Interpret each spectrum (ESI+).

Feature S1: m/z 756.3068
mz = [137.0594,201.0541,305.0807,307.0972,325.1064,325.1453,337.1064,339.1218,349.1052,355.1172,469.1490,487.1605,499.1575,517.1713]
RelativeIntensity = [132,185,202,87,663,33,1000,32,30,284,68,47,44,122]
No annotation. Elutes at 5.1 min.

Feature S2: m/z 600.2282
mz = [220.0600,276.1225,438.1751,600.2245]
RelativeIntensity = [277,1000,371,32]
annotation = ["C11H10NO4+","C15H18NO4+","C21H28NO9+","precursor"]
The ion is C27H38NO14+. Class: Quinolines and derivatives. (p = 1.00). Elutes at 5.1 min.

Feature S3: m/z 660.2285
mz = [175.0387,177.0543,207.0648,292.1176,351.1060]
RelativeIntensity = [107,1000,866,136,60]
annotation = ["C10H7O3+","C10H9O3+","C11H11O4+","C15H18NO5+","C17H19O8+"]
The ion is C32H38NO14+. (p = 0.95). Elutes at 5.1 min.

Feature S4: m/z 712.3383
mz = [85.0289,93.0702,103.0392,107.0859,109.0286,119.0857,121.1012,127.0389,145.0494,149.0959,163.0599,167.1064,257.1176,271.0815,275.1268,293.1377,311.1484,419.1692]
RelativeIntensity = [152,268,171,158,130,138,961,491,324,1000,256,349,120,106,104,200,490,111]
annotation = ["C4H5O2+","C7H9+","C4H7O3+","C8H11+","C6H5O2+","C9H11+","C9H13+","C6H7O3+","C6H9O4+","C10H13O+","C6H11O5+","C10H15O2+","C16H17O3+","C12H15O7+","C16H19O4+","C16H21O5+","C16H23O6+",""]
Ion C31H54NO17+, likely [M+NH4]+ of C31H50O17; structure open. (p = 0.97). Elutes at 5.1 min.

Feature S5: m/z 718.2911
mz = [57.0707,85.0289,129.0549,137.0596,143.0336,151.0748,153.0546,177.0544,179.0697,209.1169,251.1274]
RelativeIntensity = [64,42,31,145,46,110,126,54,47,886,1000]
annotation = ["C4H9+","C4H5O2+","","C8H9O2+","C6H7O4+","C9H11O2+","C8H9O3+","C10H9O3+","C10H11O3+","C12H17O3+","C14H19O4+"]
Ion C32H48NO17+, likely [M+NH4]+ of C32H44O17; structure open. (p = 0.86). Elutes at 5.2 min.

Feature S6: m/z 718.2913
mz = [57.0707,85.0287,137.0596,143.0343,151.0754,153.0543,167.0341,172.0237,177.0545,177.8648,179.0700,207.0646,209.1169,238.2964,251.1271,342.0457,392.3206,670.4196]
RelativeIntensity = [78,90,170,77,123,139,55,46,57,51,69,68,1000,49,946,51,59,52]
annotation = ["C4H9+","C4H5O2+","C8H9O2+","C6H7O4+","C9H11O2+","C8H9O3+","C8H7O4+","C6H6NO5+","C10H9O3+","","C10H11O3+","C11H11O4+","C12H17O3+","","C14H19O4+","C13H12NO10+","",""]
Ion C32H48NO17+, likely [M+NH4]+ of C32H44O17; structure open. (p = 0.85). Elutes at 5.3 min.

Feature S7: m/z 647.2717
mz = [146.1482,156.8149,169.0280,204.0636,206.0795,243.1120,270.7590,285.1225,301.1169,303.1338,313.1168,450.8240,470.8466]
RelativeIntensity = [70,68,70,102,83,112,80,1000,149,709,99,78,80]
No confident match or formula. Elutes at 5.4 min.

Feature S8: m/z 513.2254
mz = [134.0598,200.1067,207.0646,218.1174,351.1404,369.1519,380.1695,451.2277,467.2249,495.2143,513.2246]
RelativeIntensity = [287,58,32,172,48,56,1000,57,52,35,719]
Unknown. Elutes at 5.4 min.

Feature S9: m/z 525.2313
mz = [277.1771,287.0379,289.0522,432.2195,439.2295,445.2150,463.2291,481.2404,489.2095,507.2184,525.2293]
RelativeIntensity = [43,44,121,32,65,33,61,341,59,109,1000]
annotation = ["C15H26NaO3+","C9H12NaO9+","C9H14NaO9+","","C21H36NaO8+ (loss of C3H2O3)","","C23H36NaO8+ (loss of CH2O3)","C23H38NaO9+ (loss of CO2)","","C24H36NaO10+ (loss of H2O)","precursor"]
Ion C24H38NaO11+, likely [M+Na]+ of C24H38O11; structure open. (p = 0.97). Elutes at 5.4 min.

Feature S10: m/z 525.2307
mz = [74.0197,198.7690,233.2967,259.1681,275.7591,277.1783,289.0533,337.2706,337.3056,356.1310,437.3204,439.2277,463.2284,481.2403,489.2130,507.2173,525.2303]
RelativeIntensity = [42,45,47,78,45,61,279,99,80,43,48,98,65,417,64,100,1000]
annotation = ["","","","C17H23O2+","","","C9H14NaO9+","","","","","","C23H36NaO8+ (loss of CH2O3)","C23H38NaO9+ (loss of CO2)","","","precursor"]
Ion C24H38NaO11+, likely [M+Na]+ of C24H38O11; structure open. (p = 0.93). Elutes at 5.5 min.

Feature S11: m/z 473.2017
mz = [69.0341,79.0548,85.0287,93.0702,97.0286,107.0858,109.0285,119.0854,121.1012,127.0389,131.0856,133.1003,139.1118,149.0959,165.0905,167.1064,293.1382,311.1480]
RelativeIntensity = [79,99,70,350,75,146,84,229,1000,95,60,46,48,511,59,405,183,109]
annotation = ["C4H5O+","C6H7+","C4H5O2+","C7H9+","C5H5O2+","C8H11+","C6H5O2+","C9H11+","C9H13+","C6H7O3+","C10H11+","C10H13+","C9H15O+","C10H13O+","C10H13O2+","C10H15O2+","C16H21O5+","C16H23O6+"]
The ion is C22H33O11+. (p = 0.97). Elutes at 5.5 min.

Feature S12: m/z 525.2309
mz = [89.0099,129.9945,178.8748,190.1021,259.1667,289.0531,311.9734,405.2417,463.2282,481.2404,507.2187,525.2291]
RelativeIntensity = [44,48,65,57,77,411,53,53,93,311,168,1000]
annotation = ["","","","","C15H24NaO2+","C9H14NaO9+","","","C23H36NaO8+ (loss of CH2O3)","C23H38NaO9+ (loss of CO2)","C24H36NaO10+ (loss of H2O)","precursor"]
Ion C24H38NaO11+, likely [M+Na]+ of C24H38O11; structure open. (p = 0.92). Elutes at 5.5 min.

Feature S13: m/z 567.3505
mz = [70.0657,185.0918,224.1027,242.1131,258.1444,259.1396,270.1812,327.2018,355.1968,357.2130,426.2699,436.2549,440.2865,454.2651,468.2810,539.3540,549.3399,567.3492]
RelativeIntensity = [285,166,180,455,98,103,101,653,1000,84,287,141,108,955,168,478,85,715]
annotation = ["C4H8N+","C8H13N2O3+","C10H14N3O3+","C10H16N3O4+","C11H20N3O4+","C10H19N4O4+","C13H24N3O3+","C15H27N4O4+","C16H27N4O5+","C16H29N4O5+","C20H36N5O5+","C21H34N5O5+","C21H38N5O5+","C21H36N5O6+","C22H38N5O6+ (loss of C5H9NO)","C26H47N6O6+ (loss of CO)","C27H45N6O6+ (loss of H2O)","precursor"]
Ion C27H47N6O7+, likely [M+H]+ of C27H46N6O7; structure open. Class: Carboxylic acids and derivatives. (p = 0.97). Elutes at 5.5 min.
Candidates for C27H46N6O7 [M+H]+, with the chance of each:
- Cyclo(glycylleucylvalylleucylprolylseryl), CC(C)CC1N=C(O)C(C(C)C)N=C(O)C(CC(C)C)N=C(O)CN=C(O)C(CO)N=C(O)C2CCCN2C1=O (0.09)
- CCC(C)C1NC(=O)CNC(=O)C(CO)NC(=O)C2CCCN2C(=O)C(C(C)CC)NC(=O)C(C(C)C)NC1=O (in silico) (0.06)
- other (0.85)

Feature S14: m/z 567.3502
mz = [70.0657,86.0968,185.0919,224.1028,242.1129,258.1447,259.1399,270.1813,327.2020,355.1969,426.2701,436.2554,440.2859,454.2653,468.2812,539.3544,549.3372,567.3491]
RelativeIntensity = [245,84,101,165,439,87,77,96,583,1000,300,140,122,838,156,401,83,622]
annotation = ["C4H8N+","C5H12N+","C8H13N2O3+","C10H14N3O3+","C10H16N3O4+","C11H20N3O4+","C10H19N4O4+","C13H24N3O3+","C15H27N4O4+","C16H27N4O5+","C20H36N5O5+","C21H34N5O5+","C21H38N5O5+","C21H36N5O6+","C22H38N5O6+ (loss of C5H9NO)","C26H47N6O6+ (loss of CO)","C27H45N6O6+ (loss of H2O)","precursor"]
Ion C27H47N6O7+, likely [M+H]+ of C27H46N6O7; structure open. Class: Carboxylic acids and derivatives. (p = 0.97). Elutes at 5.5 min.
Candidates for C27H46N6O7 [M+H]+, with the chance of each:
- Cyclo(glycylleucylvalylleucylprolylseryl), CC(C)CC1N=C(O)C(C(C)C)N=C(O)C(CC(C)C)N=C(O)CN=C(O)C(CO)N=C(O)C2CCCN2C1=O (0.09)
- CCC(C)C1NC(=O)CNC(=O)C(CO)NC(=O)C2CCCN2C(=O)C(C(C)CC)NC(=O)C(C(C)C)NC1=O (in silico) (0.06)
- other (0.85)

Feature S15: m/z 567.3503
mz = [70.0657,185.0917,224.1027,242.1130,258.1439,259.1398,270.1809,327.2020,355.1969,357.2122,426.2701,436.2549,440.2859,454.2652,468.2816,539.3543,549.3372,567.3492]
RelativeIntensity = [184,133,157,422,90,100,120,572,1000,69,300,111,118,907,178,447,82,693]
annotation = ["C4H8N+","C8H13N2O3+","C10H14N3O3+","C10H16N3O4+","C11H20N3O4+","C10H19N4O4+","C13H24N3O3+","C15H27N4O4+","C16H27N4O5+","C16H29N4O5+","C20H36N5O5+","C21H34N5O5+","C21H38N5O5+","C21H36N5O6+","C22H38N5O6+ (loss of C5H9NO)","C26H47N6O6+ (loss of CO)","C27H45N6O6+ (loss of H2O)","precursor"]
Ion C27H47N6O7+, likely [M+H]+ of C27H46N6O7; structure open. Class: Carboxylic acids and derivatives. (p = 0.97). Elutes at 5.6 min.
Candidates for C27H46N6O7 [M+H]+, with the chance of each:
- Cyclo(glycylleucylvalylleucylprolylseryl), CC(C)CC1N=C(O)C(C(C)C)N=C(O)C(CC(C)C)N=C(O)CN=C(O)C(CO)N=C(O)C2CCCN2C1=O (0.09)
- CCC(C)C1NC(=O)CNC(=O)C(CO)NC(=O)C2CCCN2C(=O)C(C(C)CC)NC(=O)C(C(C)C)NC1=O (in silico) (0.06)
- other (0.85)

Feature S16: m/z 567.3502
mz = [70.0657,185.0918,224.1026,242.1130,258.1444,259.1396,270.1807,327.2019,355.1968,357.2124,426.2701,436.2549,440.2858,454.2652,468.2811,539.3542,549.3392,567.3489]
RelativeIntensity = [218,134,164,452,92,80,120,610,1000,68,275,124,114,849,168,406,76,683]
annotation = ["C4H8N+","C8H13N2O3+","C10H14N3O3+","C10H16N3O4+","C11H20N3O4+","C10H19N4O4+","C13H24N3O3+","C15H27N4O4+","C16H27N4O5+","C16H29N4O5+","C20H36N5O5+","C21H34N5O5+","C21H38N5O5+","C21H36N5O6+","C22H38N5O6+ (loss of C5H9NO)","C26H47N6O6+ (loss of CO)","C27H45N6O6+ (loss of H2O)","precursor"]
Ion C27H47N6O7+, likely [M+H]+ of C27H46N6O7; structure open. Class: Carboxylic acids and derivatives. (p = 0.97). Elutes at 5.6 min.
Candidates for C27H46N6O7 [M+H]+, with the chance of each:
- Cyclo(glycylleucylvalylleucylprolylseryl), CC(C)CC1N=C(O)C(C(C)C)N=C(O)C(CC(C)C)N=C(O)CN=C(O)C(CO)N=C(O)C2CCCN2C1=O (0.09)
- CCC(C)C1NC(=O)CNC(=O)C(CO)NC(=O)C2CCCN2C(=O)C(C(C)CC)NC(=O)C(C(C)C)NC1=O (in silico) (0.06)
- other (0.85)

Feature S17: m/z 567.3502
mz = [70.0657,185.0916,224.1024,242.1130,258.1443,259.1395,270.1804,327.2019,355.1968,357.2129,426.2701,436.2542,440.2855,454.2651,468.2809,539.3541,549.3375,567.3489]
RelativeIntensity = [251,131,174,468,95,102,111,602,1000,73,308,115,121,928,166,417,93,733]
annotation = ["C4H8N+","C8H13N2O3+","C10H14N3O3+","C10H16N3O4+","C11H20N3O4+","C10H19N4O4+","C13H24N3O3+","C15H27N4O4+","C16H27N4O5+","C16H29N4O5+","C20H36N5O5+","C21H34N5O5+","C21H38N5O5+","C21H36N5O6+","C22H38N5O6+ (loss of C5H9NO)","C26H47N6O6+ (loss of CO)","C27H45N6O6+ (loss of H2O)","precursor"]
Ion C27H47N6O7+, likely [M+H]+ of C27H46N6O7; structure open. Class: Carboxylic acids and derivatives. (p = 0.97). Elutes at 5.6 min.
Candidates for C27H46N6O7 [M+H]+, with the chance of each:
- Cyclo(glycylleucylvalylleucylprolylseryl), CC(C)CC1N=C(O)C(C(C)C)N=C(O)C(CC(C)C)N=C(O)CN=C(O)C(CO)N=C(O)C2CCCN2C1=O (0.09)
- CCC(C)C1NC(=O)CNC(=O)C(CO)NC(=O)C2CCCN2C(=O)C(C(C)CC)NC(=O)C(C(C)C)NC1=O (in silico) (0.06)
- other (0.85)

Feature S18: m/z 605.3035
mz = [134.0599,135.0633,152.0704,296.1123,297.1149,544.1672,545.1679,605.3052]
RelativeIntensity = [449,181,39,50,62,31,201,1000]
Not annotated. Elutes at 5.6 min.

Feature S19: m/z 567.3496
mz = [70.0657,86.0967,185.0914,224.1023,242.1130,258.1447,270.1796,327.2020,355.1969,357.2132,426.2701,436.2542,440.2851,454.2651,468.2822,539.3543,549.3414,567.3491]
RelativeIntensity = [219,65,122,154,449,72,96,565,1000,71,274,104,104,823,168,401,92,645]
annotation = ["C4H8N+","C5H12N+","C8H13N2O3+","C10H14N3O3+","C10H16N3O4+","C11H20N3O4+","","C15H27N4O4+","C16H27N4O5+","C16H29N4O5+","C20H36N5O5+","C21H34N5O5+","C21H38N5O5+","C21H36N5O6+","C22H38N5O6+ (loss of C5H9NO)","C26H47N6O6+ (loss of CO)","","precursor"]
Ion C27H47N6O7+, likely [M+H]+ of C27H46N6O7; structure open. Class: Carboxylic acids and derivatives. (p = 0.97). Elutes at 5.6 min.
Candidates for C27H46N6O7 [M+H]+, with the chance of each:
- Cyclo(glycylleucylvalylleucylprolylseryl), CC(C)CC1N=C(O)C(C(C)C)N=C(O)C(CC(C)C)N=C(O)CN=C(O)C(CO)N=C(O)C2CCCN2C1=O (0.09)
- CCC(C)C1NC(=O)CNC(=O)C(CO)NC(=O)C2CCCN2C(=O)C(C(C)CC)NC(=O)C(C(C)C)NC1=O (in silico) (0.06)
- other (0.85)

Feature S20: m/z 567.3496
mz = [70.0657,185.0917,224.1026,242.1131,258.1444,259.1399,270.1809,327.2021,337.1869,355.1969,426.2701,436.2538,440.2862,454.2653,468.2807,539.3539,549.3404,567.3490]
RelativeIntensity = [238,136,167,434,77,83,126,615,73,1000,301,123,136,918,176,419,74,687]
annotation = ["C4H8N+","C8H13N2O3+","C10H14N3O3+","C10H16N3O4+","C11H20N3O4+","C10H19N4O4+","C13H24N3O3+","C15H27N4O4+","C16H25N4O4+","C16H27N4O5+","C20H36N5O5+","C21H34N5O5+","C21H38N5O5+","C21H36N5O6+","C22H38N5O6+ (loss of C5H9NO)","C26H47N6O6+ (loss of CO)","C27H45N6O6+ (loss of H2O)","precursor"]
Ion C27H47N6O7+, likely [M+H]+ of C27H46N6O7; structure open. Class: Carboxylic acids and derivatives. (p = 0.97). Elutes at 5.6 min.
Candidates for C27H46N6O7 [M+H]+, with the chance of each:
- Cyclo(glycylleucylvalylleucylprolylseryl), CC(C)CC1N=C(O)C(C(C)C)N=C(O)C(CC(C)C)N=C(O)CN=C(O)C(CO)N=C(O)C2CCCN2C1=O (0.09)
- CCC(C)C1NC(=O)CNC(=O)C(CO)NC(=O)C2CCCN2C(=O)C(C(C)CC)NC(=O)C(C(C)C)NC1=O (in silico) (0.06)
- other (0.85)

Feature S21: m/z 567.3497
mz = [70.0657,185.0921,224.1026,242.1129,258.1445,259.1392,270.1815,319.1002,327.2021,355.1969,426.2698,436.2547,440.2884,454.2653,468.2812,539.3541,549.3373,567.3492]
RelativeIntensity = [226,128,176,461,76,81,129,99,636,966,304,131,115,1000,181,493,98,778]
annotation = ["C4H8N+","C8H13N2O3+","C10H14N3O3+","C10H16N3O4+","C11H20N3O4+","C10H19N4O4+","C13H24N3O3+","C9H15N6O7+","C15H27N4O4+","C16H27N4O5+","C20H36N5O5+","C21H34N5O5+","","C21H36N5O6+","C22H38N5O6+ (loss of C5H9NO)","C26H47N6O6+ (loss of CO)","C27H45N6O6+ (loss of H2O)","precursor"]
Ion C27H47N6O7+, likely [M+H]+ of C27H46N6O7; structure open. Class: Carboxylic acids and derivatives. (p = 0.97). Elutes at 5.6 min.
Candidates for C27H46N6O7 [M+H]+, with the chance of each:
- Cyclo(glycylleucylvalylleucylprolylseryl), CC(C)CC1N=C(O)C(C(C)C)N=C(O)C(CC(C)C)N=C(O)CN=C(O)C(CO)N=C(O)C2CCCN2C1=O (0.09)
- CCC(C)C1NC(=O)CNC(=O)C(CO)NC(=O)C2CCCN2C(=O)C(C(C)CC)NC(=O)C(C(C)C)NC1=O (in silico) (0.06)
- other (0.85)

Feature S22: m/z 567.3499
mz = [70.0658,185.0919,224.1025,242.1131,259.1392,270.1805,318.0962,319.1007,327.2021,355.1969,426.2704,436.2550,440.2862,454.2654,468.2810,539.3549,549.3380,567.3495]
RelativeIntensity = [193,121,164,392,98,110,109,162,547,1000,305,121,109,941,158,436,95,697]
annotation = ["C4H8N+","C8H13N2O3+","C10H14N3O3+","C10H16N3O4+","C10H19N4O4+","C13H24N3O3+","","","C15H27N4O4+","C16H27N4O5+","C20H36N5O5+","C21H34N5O5+","C21H38N5O5+","C21H36N5O6+","C22H38N5O6+ (loss of C5H9NO)","C26H47N6O6+ (loss of CO)","C27H45N6O6+ (loss of H2O)","precursor"]
Ion C27H47N6O7+, likely [M+H]+ of C27H46N6O7; structure open. Class: Carboxylic acids and derivatives. (p = 0.96). Elutes at 5.7 min.
Candidates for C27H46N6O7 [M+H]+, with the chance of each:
- Cyclo(glycylleucylvalylleucylprolylseryl), CC(C)CC1N=C(O)C(C(C)C)N=C(O)C(CC(C)C)N=C(O)CN=C(O)C(CO)N=C(O)C2CCCN2C1=O (0.09)
- CCC(C)C1NC(=O)CNC(=O)C(CO)NC(=O)C2CCCN2C(=O)C(C(C)CC)NC(=O)C(C(C)C)NC1=O (in silico) (0.06)
- other (0.85)

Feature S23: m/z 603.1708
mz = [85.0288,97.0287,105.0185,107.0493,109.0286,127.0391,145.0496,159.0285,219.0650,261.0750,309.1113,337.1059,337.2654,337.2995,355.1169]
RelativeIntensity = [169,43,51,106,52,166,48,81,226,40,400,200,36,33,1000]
annotation = ["C4H5O2+","C5H5O2+","C3H5O4+","C7H7O+","C6H5O2+","C6H7O3+","C6H9O4+","C6H7O5+","C12H11O4+","C14H13O5+","C19H17O4+","C20H17O5+","","","C20H19O6+"]
Ion C29H31O14+, likely [M+H]+ of C29H30O14; structure open. Class: Flavonoids. (p = 0.97). Elutes at 5.7 min.

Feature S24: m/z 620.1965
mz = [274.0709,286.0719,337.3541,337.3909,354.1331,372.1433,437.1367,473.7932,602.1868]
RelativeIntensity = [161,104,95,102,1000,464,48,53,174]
annotation = ["C14H12NO5+","","","","C20H20NO5+","C20H22NO6+","C28H21O5+","","C29H32NO13+ (loss of H2O)"]
Ion formula probably C29H34NO14+. (p = 0.66). Elutes at 6.1 min.

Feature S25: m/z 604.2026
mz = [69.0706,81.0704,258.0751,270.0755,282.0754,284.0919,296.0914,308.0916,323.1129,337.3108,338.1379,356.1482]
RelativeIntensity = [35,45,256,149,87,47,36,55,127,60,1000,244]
annotation = ["","C6H9+","C14H12NO4+","C15H12NO4+","C16H12NO4+","C16H14NO4+","","C18H14NO4+","C16H19O7+","","C20H20NO4+","C20H22NO5+"]
Ion C29H34NO13+, likely [M+H]+ of C29H33NO13; structure open. Class: Quinolines and derivatives. (p = 0.93). Elutes at 6.2 min.

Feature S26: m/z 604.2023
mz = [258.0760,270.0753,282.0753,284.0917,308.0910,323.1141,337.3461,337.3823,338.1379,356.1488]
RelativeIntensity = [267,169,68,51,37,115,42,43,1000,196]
annotation = ["C14H12NO4+","C15H12NO4+","C16H12NO4+","C16H14NO4+","","C19H17NO4+•","","","C20H20NO4+","C20H22NO5+"]
Ion C29H34NO13+, likely [M+H]+ of C29H33NO13; structure open. Class: Quinolines and derivatives. (p = 0.93). Elutes at 6.2 min.

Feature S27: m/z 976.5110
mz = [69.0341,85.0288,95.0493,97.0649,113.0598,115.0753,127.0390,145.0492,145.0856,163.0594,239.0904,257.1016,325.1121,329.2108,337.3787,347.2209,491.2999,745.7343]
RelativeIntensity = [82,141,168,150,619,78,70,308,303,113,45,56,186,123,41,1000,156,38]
annotation = ["C4H5O+","C4H5O2+","C6H7O+","C6H9O+","C6H9O2+","C6H11O2+","C6H7O3+","C6H9O4+","C7H13O3+","C6H11O5+","C12H15O5+","C12H17O6+","C12H21O10+","C21H29O3+","","C21H31O4+","C28H43O7+",""]
Ion C47H78NO20+, likely [M+NH4]+ of C47H74O20; structure open. (p = 0.99). Elutes at 6.4 min.

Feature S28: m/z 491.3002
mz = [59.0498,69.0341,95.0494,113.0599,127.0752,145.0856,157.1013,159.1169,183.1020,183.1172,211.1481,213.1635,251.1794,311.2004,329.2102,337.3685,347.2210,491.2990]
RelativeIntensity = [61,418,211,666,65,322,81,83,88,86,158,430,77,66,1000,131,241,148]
annotation = ["C3H7O+","C4H5O+","C6H7O+","C6H9O2+","C7H11O2+","C7H13O3+","C12H13+","C12H15+","C10H15O3+","C14H15+","C16H19+","C16H21+","C19H23+","C21H27O2+","C21H29O3+","","C21H31O4+","precursor"]
The ion is C28H43O7+. (p = 1.00). Elutes at 6.4 min.
Candidates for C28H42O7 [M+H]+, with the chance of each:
- COC1CC(OC2CCC3(C)C(=CCC4C3CCC3(C)C5C6COC43OC5CO6)C2)OC(C)C1O (0.18)
- other (0.82)

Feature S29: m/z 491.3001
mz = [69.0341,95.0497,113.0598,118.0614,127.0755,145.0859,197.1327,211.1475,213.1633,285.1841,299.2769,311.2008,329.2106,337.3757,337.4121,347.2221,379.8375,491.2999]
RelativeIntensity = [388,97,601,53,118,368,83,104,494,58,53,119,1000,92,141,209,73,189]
annotation = ["C4H5O+","C6H7O+","C6H9O2+","","C7H11O2+","C7H13O3+","C15H17+","C16H19+","C16H21+","C19H25O2+","","C21H27O2+","C21H29O3+","","","C21H31O4+","","precursor"]
The ion is C28H43O7+. (p = 1.00). Elutes at 6.4 min.
Candidates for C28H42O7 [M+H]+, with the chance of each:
- COC1CC(OC2CCC3(C)C(=CCC4C3CCC3(C)C5C6COC43OC5CO6)C2)OC(C)C1O (0.18)
- other (0.82)

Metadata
Organism: Citrus hystrix
MS platform: Orbitrap Fusion
Setting: botanical garden, adult live plants
Material: stem
Dataset: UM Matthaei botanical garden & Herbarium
Keywords: Plant peptides
